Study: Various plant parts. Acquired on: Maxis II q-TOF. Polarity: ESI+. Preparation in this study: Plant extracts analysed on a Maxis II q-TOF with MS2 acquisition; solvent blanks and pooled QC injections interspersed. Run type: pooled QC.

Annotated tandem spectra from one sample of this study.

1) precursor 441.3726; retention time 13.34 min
[441.3732, 100%] <C30H49O2+ precursor>
[424.3655, 8%]
[423.3628, 31%] <C30H47O+ (loss of H2O)>
[395.3657, 8%] <C29H47+ (loss of CH2O2)>
[191.1814, 13%]
[191.1454, 9%]
[175.1501, 8%]
[163.1507, 9%]
[161.1343, 13%]
[147.1169, 10%] <C11H15+>
ID: Ion formula C30H49O2+; adduct and structure open. Class: Prenol lipids.

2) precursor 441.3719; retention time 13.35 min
[441.3715, 100%] <C30H49O2+ precursor>
[425.3753, 7%]
[424.3687, 9%]
[423.3640, 23%] <C30H47O+ (loss of H2O)>
[413.3760, 9%] <C29H49O+ (loss of CO)>
[191.1819, 8%]
[175.1495, 8%] <C13H19+>
[163.1480, 8%] <C12H19+>
[161.1320, 9%] <C12H17+>
[147.1177, 9%] <C11H15+>
ID: Ion formula C30H49O2+; adduct and structure open. Class: Prenol lipids.

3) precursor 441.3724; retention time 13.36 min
[441.3725, 100%] <C30H49O2+ precursor>
[423.3615, 16%] <C30H47O+ (loss of H2O)>
[413.3724, 7%] <C29H49O+ (loss of CO)>
[191.1808, 10%] <C14H23+>
[189.1667, 5%]
[175.1490, 6%] <C13H19+>
[161.1367, 8%]
[147.1183, 6%] <C11H15+>
[121.1012, 5%] <C9H13+>
[109.1039, 5%]
ID: Ion formula C30H49O2+; adduct and structure open.

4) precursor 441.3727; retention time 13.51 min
[441.3728, 100%] <C30H49O2+ precursor>
[425.3789, 4%]
[424.3700, 4%]
[423.3620, 10%] <C30H47O+ (loss of H2O)>
[222.1555, 4%]
[221.1552, 29%] <C14H21O2+>
[177.1676, 4%]
[175.1529, 7%]
[123.1163, 5%] <C9H15+>
[109.1023, 5%] <C8H13+>
ID: Ion formula C30H49O2+; adduct and structure open.

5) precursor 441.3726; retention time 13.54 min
[441.3728, 100%] <C30H49O2+ precursor>
[424.3676, 3%]
[423.3616, 8%] <C30H47O+ (loss of H2O)>
[222.1599, 9%]
[221.1552, 37%] <C14H21O2+>
[191.1820, 5%]
[177.1662, 4%]
[175.1505, 6%]
[135.1228, 4%]
[95.0861, 4%] <C7H11+>
ID: Ion formula C30H49O2+; adduct and structure open.

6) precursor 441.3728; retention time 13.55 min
[441.3727, 100%] <C30H49O2+ precursor>
[425.3786, 4%]
[423.3653, 11%] <C30H47O+ (loss of H2O)>
[222.1583, 6%]
[221.1557, 47%] <C14H21O2+>
[205.1994, 3%]
[201.1690, 3%]
[191.1804, 7%] <C14H23+>
[175.1492, 6%] <C13H19+>
[135.1178, 3%] <C10H15+>
ID: Ion formula C30H49O2+; adduct and structure open.

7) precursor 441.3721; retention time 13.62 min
[441.3732, 100%] <C30H49O2+ precursor>
[424.3639, 7%]
[423.3626, 17%] <C30H47O+ (loss of H2O)>
[235.1710, 27%] <C15H23O2+>
[217.1946, 7%] <C16H25+>
[215.1810, 6%] <C16H23+>
[191.1818, 14%]
[189.1643, 11%] <C14H21+>
[149.1345, 9%]
[135.1187, 6%]
ID: C30H49O2+; most likely C30H48O2 as [M+H]+. No structure assigned. Class: Prenol lipids.

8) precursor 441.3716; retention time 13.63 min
[441.3736, 100%] <C30H49O2+ precursor>
[423.3646, 14%] <C30H47O+ (loss of H2O)>
[397.3499, 14%] <C28H45O+ (loss of C2H4O)>
[235.1710, 29%] <C15H23O2+>
[217.1991, 10%]
[191.1824, 14%]
[189.1640, 14%] <C14H21+>
[149.1326, 8%] <C11H17+>
[147.1179, 9%] <C11H15+>
[109.1010, 10%] <C8H13+>
ID: C30H49O2+; most likely C30H48O2 as [M+H]+. No structure assigned. Class: Prenol lipids.

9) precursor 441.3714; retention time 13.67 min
[441.3708, 100%]
[423.3596, 8%] <C30H47O+ (loss of H2O)>
[397.3411, 4%] <C28H45O+ (loss of C2H4O)>
[236.1724, 4%]
[235.1711, 25%] <C15H23O2+>
[217.1979, 4%]
[191.1771, 4%] <C14H23+>
[189.1664, 6%]
[109.1018, 4%] <C8H13+>
[95.0856, 3%] <C7H11+>
ID: C30H49O2+; most likely C30H48O2 as [M+H]+. No structure assigned. Class: Prenol lipids.

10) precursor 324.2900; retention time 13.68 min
[307.2651, 100%] <C20H35O2+ (loss of NH3)>
[261.2245, 40%]
[243.2138, 41%]
[135.1157, 27%] <C10H15+>
[123.1184, 53%] <C9H15+>
[121.1015, 34%] <C9H13+>
[109.1030, 52%]
[96.0923, 29%]
[95.0848, 77%] <C7H11+>
[81.0692, 60%] <C6H9+>
ID: Ion formula C20H38NO2+; adduct and structure open.

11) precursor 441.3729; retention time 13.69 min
[441.3742, 100%] <C30H49O2+ precursor>
[425.3736, 3%]
[423.3590, 7%] <C30H47O+ (loss of H2O)>
[236.1746, 7%]
[235.1992, 3%]
[235.1712, 25%] <C15H23O2+>
[135.1176, 2%] <C10H15+>
[123.1199, 4%]
[109.1025, 5%] <C8H13+>
[107.0856, 3%] <C8H11+>
ID: Ion formula C30H49O2+; adduct and structure open.
Structure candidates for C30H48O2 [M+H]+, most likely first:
- 11-oxo-alpha-amyrin, CC1CCC2(C)CCC3(C)C(=CC(=O)C4C5(C)CCC(O)C(C)(C)C5CCC43C)C2C1C (8%)
- Roburic acid, C=C(C)C1CCC2(C)C(CC=C3C4C(C)C(C)CCC4(C)CCC32C)C1(C)CCC(=O)O (4%)
- not listed (88%)

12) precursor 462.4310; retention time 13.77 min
[427.3930, 40%] <C30H51O+ (loss of H2O + NH3)>
[410.3918, 36%]
[409.3848, 100%] <C30H49+ (loss of 2 H2O + NH3)>
[191.1812, 61%] <C14H23+>
[189.1655, 27%] <C14H21+>
[177.1657, 24%]
[149.1341, 36%]
[137.1322, 28%] <C10H17+>
[135.1182, 34%] <C10H15+>
[95.0864, 28%] <C7H11+>
ID: C30H56NO2+; most likely C30H52O2 as [M+NH4]+. No structure assigned.
